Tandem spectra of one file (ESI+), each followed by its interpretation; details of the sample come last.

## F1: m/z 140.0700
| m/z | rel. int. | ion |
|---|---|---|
| 55.054 | 7 | C4H7+ (C3H3NO2 lost) |
| 56.964 | 8 |  |
| 67.054 | 13 | C5H7+ (C2H3NO2 lost) |
| 68.049 | 11 | C4H6N+ (C3H4O2 lost) |
| 70.065 | 9 | C4H8N+ (C3H2O2 lost) |
| 80.049 | 19 | C5H6N+ (C2H4O2 lost) |
| 94.064 | 100 | C6H8N+ (CH2O2 lost) |
| 95.048 | 8 | C6H7O+ (CH3NO lost) |
| 96.044 | 9 | C5H6NO+ (C2H4O lost) |
| 112.038 | 9 | C5H6NO2+ (C2H4 lost) |
| 112.075 | 14 | C6H10NO+ (CO lost) |
| 122.059 | 26 | C7H8NO+ (H2O lost) |
| 138.054 | 9 |  |
| 140.070 | 27 | precursor |
What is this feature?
Ion formula C7H10NO2+; adduct and structure open. It comes off at 2.1 min.
Ranked candidates: 0.07 deferiprone, Cc1c(O)c(=O)ccn1C as [M+H]+; 0.06 5-(hydroxymethyl)-1-methylpyrrole-2-carbaldehyde, Cn1c(C=O)ccc1CO as [M+H]+; 0.03 1,4-dimethylpyridin-1-ium-2,3-diol, Cc1cc[n+](C)c(O)c1O as [M+H]+; 0.84 other

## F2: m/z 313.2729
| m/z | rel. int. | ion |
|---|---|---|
| 55.054 | 11 | C4H7+ |
| 57.033 | 31 | C3H5O+ |
| 57.069 | 100 | C4H9+ |
| 67.054 | 13 | C5H7+ |
| 69.069 | 14 | C5H9+ |
| 71.085 | 56 | C5H11+ |
| 81.069 | 18 | C6H9+ |
| 83.085 | 17 | C6H11+ |
| 85.100 | 31 | C6H13+ |
| 95.085 | 25 | C7H11+ |
| 97.100 | 8 | C7H13+ |
| 109.100 | 12 | C8H13+ |
| 257.246 | 6 | C16H33O2+ (C3H4O lost) |
| 313.272 | 40 | precursor |
What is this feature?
Ion formula C19H37O3+; adduct and structure open. It comes off at 2.1 min.

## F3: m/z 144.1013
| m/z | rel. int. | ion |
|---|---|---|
| 55.054 | 21 | C4H7+ (C3H7NO2 lost) |
| 56.049 | 21 | C3H6N+ (C4H8O2 lost) |
| 69.069 | 12 | C5H9+ (C2H5NO2 lost) |
| 70.065 | 82 | C4H8N+ (C3H6O2 lost) |
| 84.044 | 19 | C4H6NO+ (C3H8O lost) |
| 84.080 | 7 | C5H10N+ (C2H4O2 lost) |
| 86.096 | 12 | C5H12N+ (C2H2O2 lost) |
| 88.039 | 10 | C3H6NO2+ (C4H8 lost) |
| 98.059 | 100 | C5H8NO+ (C2H6O lost) |
| 98.096 | 75 | C6H12N+ (CH2O2 lost) |
| 115.053 | 8 |  |
| 126.054 | 10 |  |
| 129.985 | 7 |  |
| 144.101 | 22 | precursor |
What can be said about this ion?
Ion formula C7H14NO2+; adduct and structure open. It comes off at 2.2 min.

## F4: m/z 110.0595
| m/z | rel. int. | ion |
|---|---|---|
| 53.039 | 5 | C4H5+ (C2H3NO lost) |
| 54.034 | 4 | C3H4N+ (C3H4O lost) |
| 55.018 | 4 | C3H3O+ (C3H5N lost) |
| 55.029 | 4 |  |
| 55.054 | 14 | C4H7+ (C2HNO lost) |
| 56.049 | 4 | C3H6N+ (C3H2O lost) |
| 65.038 | 25 | C5H5+ (CH3NO lost) |
| 67.041 | 28 |  |
| 68.049 | 4 | C4H6N+ (C2H2O lost) |
| 80.049 | 10 | C5H6N+ (CH2O lost) |
| 82.065 | 42 | C5H8N+ (CO lost) |
| 83.060 | 4 |  |
| 92.049 | 11 | C6H6N+ (H2O lost) |
| 110.060 | 100 | precursor |
Identity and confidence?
Ion formula C6H8NO+; adduct and structure open. It comes off at 2.1 min.

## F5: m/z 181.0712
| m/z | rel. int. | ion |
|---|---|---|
| 55.054 | 8 | C4H7+ (C3H2N4O2 lost) |
| 57.033 | 10 | C3H5O+ (C4H4N4O lost) |
| 69.033 | 15 | C4H5O+ (C3H4N4O lost) |
| 69.044 | 10 | C3H5N2+ (C4H4N2O2 lost) |
| 71.049 | 13 | C4H7O+ (C3H2N4O lost) |
| 84.959 | 11 |  |
| 96.055 | 8 | C4H6N3+ (C3H3NO2 lost) |
| 124.050 | 54 | C5H6N3O+ (C2H3NO lost) |
| 137.082 | 8 | C6H9N4+ (CO2 lost) |
| 138.066 | 15 | C6H8N3O+ (HNCO lost) |
| 142.061 | 15 | C5H8N3O2+ (C2HN lost) |
| 149.023 | 16 |  |
| 167.055 | 15 | C6H7N4O2+ (CH2 lost) |
| 181.071 | 100 | precursor |
Best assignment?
C7H9N4O2+; most likely C7H8N4O2 as [M+H]+. No structure assigned. Class: Imidazopyrimidines. It comes off at 2.0 min.
Ranked candidates for C7H8N4O2 [M+H]+: 0.30 Theobromine, Cn1cnc2c1c(=O)[nH]c(=O)n2C; 0.16 Theophylline, Cn1c(=O)c2[nH]cnc2n(C)c1=O; 0.07 Paraxanthine, Cn1c(O)nc2ncn(C)c2c1=O; 0.05 3,7-dimethyl-9H-purine-6,8-dione, Cn1cnc(=O)c2c1[nH]c(=O)n2C; 0.42 other

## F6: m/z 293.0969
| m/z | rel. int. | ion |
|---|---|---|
| 56.964 | 4 |  |
| 60.044 | 7 | C2H6NO+ |
| 74.059 | 11 | C3H8NO+ |
| 81.069 | 4 |  |
| 86.059 | 18 | C4H8NO+ |
| 88.039 | 13 | C3H6NO2+ |
| 95.085 | 4 |  |
| 102.054 | 6 | C4H8NO2+ (C6H9NO6 lost) |
| 114.054 | 16 | C5H8NO2+ (C5H9NO6 lost) |
| 132.065 | 100 | C5H10NO3+ (C5H7NO5 lost) |
| 160.060 | 93 | C6H10NO4+ (C4H7NO4 lost) |
Annotation?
[M+H]+ of EDTA (C10H16N2O8); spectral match. O=C(O)CN(CCN(CC(=O)O)CC(=O)O)CC(=O)O. Compound class: Organic acids and derivatives > Carboxylic acids and derivatives. It comes off at 2.1 min.

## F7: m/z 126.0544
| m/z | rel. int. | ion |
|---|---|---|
| 53.038 | 21 | C4H5+ (C2H3NO2 lost) |
| 55.017 | 5 | C3H3O+ (C3H5NO lost) |
| 55.054 | 7 | C4H7+ (C2HNO2 lost) |
| 56.049 | 15 | C3H6N+ (C3H2O2 lost) |
| 68.049 | 5 | C4H6N+ (C2H2O2 lost) |
| 69.057 | 6 |  |
| 70.065 | 13 | C4H8N+ (C2O2 lost) |
| 80.049 | 100 | C5H6N+ (CH2O2 lost) |
| 81.033 | 6 | C5H5O+ (CH3NO lost) |
| 83.072 | 11 |  |
| 84.044 | 11 | C4H6NO+ (C2H2O lost) |
| 98.059 | 9 | C5H8NO+ (CO lost) |
| 108.044 | 26 | C6H6NO+ (H2O lost) |
| 126.054 | 35 | precursor |
Which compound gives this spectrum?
C6H8NO2+; most likely C6H7NO2 as [M+H]+. No structure assigned. It comes off at 2.0 min.
Ranked candidates for C6H7NO2 [M+H]+: 0.12 4-Aminocatechol, Nc1ccc(O)c(O)c1; 0.04 4-iminocyclohexa-1,5-diene-1,3-diol, N=C1C=CC(O)=CC1O; 0.03 3-aminobenzene-1,2-diol, Nc1cccc(O)c1O; 0.81 other

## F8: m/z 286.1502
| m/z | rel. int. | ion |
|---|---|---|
| 60.055 | 10 |  |
| 70.064 | 86 | C4H8N+ |
| 84.044 | 68 | C4H6NO+ |
| 112.086 | 27 | C5H10N3+ (C6H10N2O4 lost) |
| 115.086 | 25 | C5H11N2O+ (C6H9N3O3 lost) |
| 116.070 | 72 | C5H10NO2+ (C6H10N4O2 lost) |
| 154.060 | 27 | C6H8N3O2+ (C5H12N2O2 lost) |
| 158.091 | 16 | C6H12N3O2+ (C5H8N2O2 lost) |
| 175.118 | 17 | C6H15N4O2+ (C5H5NO2 lost) |
| 181.096 | 11 | C9H13N2O2+ (C2H7N3O2 lost) |
| 227.101 | 33 | C10H15N2O4+ (CH5N3 lost) |
| 252.097 | 17 |  |
| 269.123 | 15 | C11H17N4O4+ (NH3 lost) |
| 286.150 | 100 | precursor |
Best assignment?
C11H20N5O4+; most likely C11H19N5O4 as [M+H]+. No structure assigned. Class: Carboxylic acids and derivatives. It comes off at 2.1 min.
Ranked candidates for C11H19N5O4 [M+H]+: 0.17 NC(N)=NCCCC(NC(=O)C1CCC(=O)N1)C(=O)O; 0.83 other

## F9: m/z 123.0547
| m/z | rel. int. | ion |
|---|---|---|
| 53.038 | 9 | C4H5+ (C2H2N2O lost) |
| 67.054 | 4 |  |
| 78.033 | 7 | C5H4N+ (CH3NO lost) |
| 80.049 | 91 | C5H6N+ (HNCO lost) |
| 81.069 | 4 |  |
| 95.048 | 5 |  |
| 96.044 | 25 | C5H6NO+ (HCN lost) |
| 123.054 | 100 | precursor |
What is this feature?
[M+H]+ of Nicotinamide (C6H6N2O); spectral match. NC(=O)c1cccnc1 Could also be Isonicotinamide (NC(=O)c1ccncc1). Compound class: Pyridines and derivatives. It comes off at 2.0 min.

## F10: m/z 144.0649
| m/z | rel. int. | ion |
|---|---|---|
| 55.054 | 18 | C4H7+ (C2H3NO3 lost) |
| 56.049 | 18 | C3H6N+ (C3H4O3 lost) |
| 56.964 | 13 |  |
| 68.049 | 8 | C4H6N+ (C2H4O3 lost) |
| 69.069 | 7 | C5H9+ (CHNO3 lost) |
| 70.065 | 63 | C4H8N+ (C2H2O3 lost) |
| 84.044 | 20 | C4H6NO+ (C2H4O2 lost) |
| 84.080 | 12 |  |
| 88.039 | 10 | C3H6NO2+ (C3H4O lost) |
| 96.044 | 7 | C5H6NO+ (CH4O2 lost) |
| 98.059 | 100 | C5H8NO+ (CH2O2 lost) |
| 98.096 | 75 |  |
| 126.054 | 9 | C6H8NO2+ (H2O lost) |
| 144.065 | 29 | precursor |
Annotation?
Ion formula C6H10NO3+; adduct and structure open. It comes off at 2.0 min.

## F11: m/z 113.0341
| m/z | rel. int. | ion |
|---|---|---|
| 56.964 | 4 |  |
| 67.054 | 5 |  |
| 68.013 | 6 | C3H2NO+ (CH3NO lost) |
| 70.028 | 100 | C3H4NO+ (HNCO lost) |
| 95.023 | 8 | C4H3N2O+ (H2O lost) |
| 96.007 | 63 | C4H2NO2+ (NH3 lost) |
| 113.034 | 76 | precursor |
What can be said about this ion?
C4H5N2O2+; most likely C4H4N2O2 as [M+H]+. No structure assigned. It comes off at 2.1 min.
Ranked candidates for C4H4N2O2 [M+H]+: 0.41 Uracil, O=c1cc[nH]c(=O)[nH]1; 0.59 other

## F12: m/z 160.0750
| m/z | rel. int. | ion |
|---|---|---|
| 56.049 | 8 | C3H6N+ (C7H4O lost) |
| 56.964 | 8 |  |
| 61.010 | 8 |  |
| 70.064 | 8 |  |
| 72.080 | 9 |  |
| 91.053 | 10 | C7H7+ (C3H3NO lost) |
| 114.090 | 21 |  |
| 115.053 | 11 | C9H7+ (CH3NO lost) |
| 117.056 | 30 | C8H7N+• |
| 118.064 | 100 | C8H8N+ (C2H2O lost) |
| 130.064 | 32 | C9H8N+ (CH2O lost) |
| 131.072 | 11 | C9H9N+• |
| 132.080 | 45 | C9H10N+ (CO lost) |
| 160.075 | 22 | precursor |
Identity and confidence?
C10H10NO+; most likely C10H9NO as [M+H]+. No structure assigned. Class: Indoles and derivatives. It comes off at 2.1 min.
Ranked candidates for C10H9NO [M+H]+: 0.37 Indole-3-acetaldehyde, O=CCc1c[nH]c2ccccc12; 0.63 other

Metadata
Species: Homo sapiens
Acquired on: Orbitrap Fusion Lumos
Sample metadata: material: plasma (NIST RM 8231 suite); extract: cold ethanol protein precipitation; method: C18 HSS T3, positive mode; group: suite 3 material C
Data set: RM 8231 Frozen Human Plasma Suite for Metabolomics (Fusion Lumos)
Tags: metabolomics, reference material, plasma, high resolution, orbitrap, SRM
